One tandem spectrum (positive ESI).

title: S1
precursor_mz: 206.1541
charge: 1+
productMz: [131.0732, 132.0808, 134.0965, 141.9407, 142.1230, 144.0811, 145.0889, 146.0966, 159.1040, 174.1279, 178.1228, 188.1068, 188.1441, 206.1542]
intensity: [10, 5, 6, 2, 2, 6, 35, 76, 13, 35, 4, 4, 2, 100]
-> C13H20NO+; most likely C13H19NO as [M+H]+. No structure assigned. RT = 245 s.
Peak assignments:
  206.1542 C13H20NO+ (precursor)
  178.1228 C11H16NO+ (C2H4 lost)
  174.1279 C12H16N+ (CH4O lost)
  159.1040 C11H13N+•
  146.0966 C10H12N+ (C3H8O lost)
  145.0889 C10H11N+•
  144.0811 C10H10N+ (C3H10O lost)
  134.0965 C9H12N+ (C4H8O lost)
  132.0808 C9H10N+ (C4H10O lost)
  131.0732 C9H9N+•

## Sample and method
Source given for the study: Ocean Environmental Samples
MS platform: Q Exactive
Method: Q Exactive
Project: 220420 EcoHABMBARI0421 EnvMetabOrbi
